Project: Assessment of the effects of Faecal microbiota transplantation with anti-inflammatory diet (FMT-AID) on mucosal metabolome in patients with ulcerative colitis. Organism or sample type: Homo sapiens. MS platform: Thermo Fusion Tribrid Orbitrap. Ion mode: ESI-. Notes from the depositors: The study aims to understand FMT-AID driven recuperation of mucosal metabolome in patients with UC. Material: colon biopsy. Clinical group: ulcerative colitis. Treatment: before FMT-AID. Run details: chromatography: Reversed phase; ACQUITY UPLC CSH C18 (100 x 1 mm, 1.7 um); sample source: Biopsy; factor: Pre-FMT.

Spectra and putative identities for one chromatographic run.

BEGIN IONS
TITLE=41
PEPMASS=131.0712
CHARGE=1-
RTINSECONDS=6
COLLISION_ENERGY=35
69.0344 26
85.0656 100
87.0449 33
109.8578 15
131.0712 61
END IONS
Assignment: The ion is C6H11O3-. Estimated probability 1.00.
Peaks: 69.0344 C4H5O- (loss of C2H6O2); 85.0656 C5H9O- (loss of CH2O2); 87.0449 C4H7O2- (loss of C2H4O); 131.0712 C6H11O3- precursor

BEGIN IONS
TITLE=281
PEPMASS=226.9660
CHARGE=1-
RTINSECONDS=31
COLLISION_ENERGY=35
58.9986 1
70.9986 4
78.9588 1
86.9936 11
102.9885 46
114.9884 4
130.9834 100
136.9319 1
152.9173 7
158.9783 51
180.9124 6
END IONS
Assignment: No annotation.

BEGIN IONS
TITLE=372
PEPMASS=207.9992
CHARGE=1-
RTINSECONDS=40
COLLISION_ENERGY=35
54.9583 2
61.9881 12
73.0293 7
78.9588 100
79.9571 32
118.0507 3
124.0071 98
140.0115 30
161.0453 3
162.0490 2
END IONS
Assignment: The ion is C3H8NNaO6P-. This ion alone may not settle the call. Estimated probability 0.94.
Peaks: 73.0293 C3H5O2- (loss of H3NNaO4P); 78.9588 O3P- (loss of C3H8NNaO3); 140.0115 C2H7NO4P- (loss of CHNaO2)

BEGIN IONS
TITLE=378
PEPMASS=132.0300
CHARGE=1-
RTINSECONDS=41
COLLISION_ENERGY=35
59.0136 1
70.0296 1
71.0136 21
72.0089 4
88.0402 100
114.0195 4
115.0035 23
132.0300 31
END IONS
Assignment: The ion is C4H6NO4-. Likely class: Carboxylic acids and derivatives. Estimated probability 1.00.
Peaks: 71.0136 C3H3O2- (loss of CH3NO2); 88.0402 C3H6NO2- (loss of CO2); 114.0195 C4H4NO3- (loss of H2O); 115.0035 C4H3O4- (loss of NH3); 132.0300 C4H6NO4- precursor

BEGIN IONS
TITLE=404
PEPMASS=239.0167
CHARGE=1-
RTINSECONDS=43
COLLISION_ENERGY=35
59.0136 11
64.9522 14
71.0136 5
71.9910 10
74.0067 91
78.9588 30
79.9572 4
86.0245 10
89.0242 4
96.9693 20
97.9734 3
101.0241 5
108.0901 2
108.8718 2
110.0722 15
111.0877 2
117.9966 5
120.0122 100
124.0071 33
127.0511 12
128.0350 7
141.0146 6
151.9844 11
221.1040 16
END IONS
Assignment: Formula C6H12N2O4S2, ion [M-H]-. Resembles Cystine (NC(CSSCC(N)C(=O)O)C(=O)O) but not peak for peak; possibly an isomer. Belongs to Organic acids and derivatives > Carboxylic acids and derivatives.
Peaks: 64.9522 HS2- (loss of C6H10N2O4); 71.9910 C2H2NS- (loss of C4H9NO4S); 74.0067 C2H4NS- (loss of C4H7NO4S); 86.0245 C3H4NO2- (loss of C3H7NO2S2); 117.9966 C3H4NO2S- (loss of C3H7NO2S); 120.0122 C3H6NO2S- (loss of C3H5NO2S); 151.9844 C3H6NO2S2- (loss of C3H5NO2)

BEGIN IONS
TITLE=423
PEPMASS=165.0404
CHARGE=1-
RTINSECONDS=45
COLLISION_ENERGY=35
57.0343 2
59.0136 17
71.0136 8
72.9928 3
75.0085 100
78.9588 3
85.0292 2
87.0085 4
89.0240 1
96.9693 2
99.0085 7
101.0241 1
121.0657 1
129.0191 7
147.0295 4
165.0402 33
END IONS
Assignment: The ion is C5H9O6-. Likely class: Organooxygen compounds. Estimated probability 1.00.
Peaks: 59.0136 C2H3O2- (loss of C3H6O4); 71.0136 C3H3O2- (loss of C2H6O4); 75.0085 C2H3O3- (loss of C3H6O3); 99.0085 C4H3O3- (loss of CH6O3); 129.0191 C5H5O4- (loss of 2 H2O); 147.0295 C5H7O5- (loss of H2O); 165.0402 C5H9O6- precursor

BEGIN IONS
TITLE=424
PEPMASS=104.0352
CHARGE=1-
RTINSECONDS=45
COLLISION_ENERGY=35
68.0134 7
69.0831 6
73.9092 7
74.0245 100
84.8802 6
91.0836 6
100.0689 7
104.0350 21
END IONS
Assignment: Ion C3H6NO3-, likely [M-H]- of C3H7NO3; structure open. Estimated probability 0.96.
Possible structures for C3H7NO3 [M-H]- (probability): SERINE, NC(CO)C(=O)O: 35%; none of these: 65%
Peaks: 68.0134 C3H2NO- (loss of 2 H2O); 74.0245 C2H4NO2- (loss of CH2O); 104.0350 C3H6NO3- precursor

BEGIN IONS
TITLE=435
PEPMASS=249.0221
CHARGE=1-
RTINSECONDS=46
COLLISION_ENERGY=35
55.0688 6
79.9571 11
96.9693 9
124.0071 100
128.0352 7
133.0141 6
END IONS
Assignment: The ion is C4H13N2O6S2-. Likely class: Organic sulfonic acids and derivatives. This ion alone may not settle the call. Estimated probability 0.98.
Peaks: 124.0071 C2H6NO3S- (loss of C2H7NO3S); 133.0141 C4H5O5- (loss of H8N2OS2)
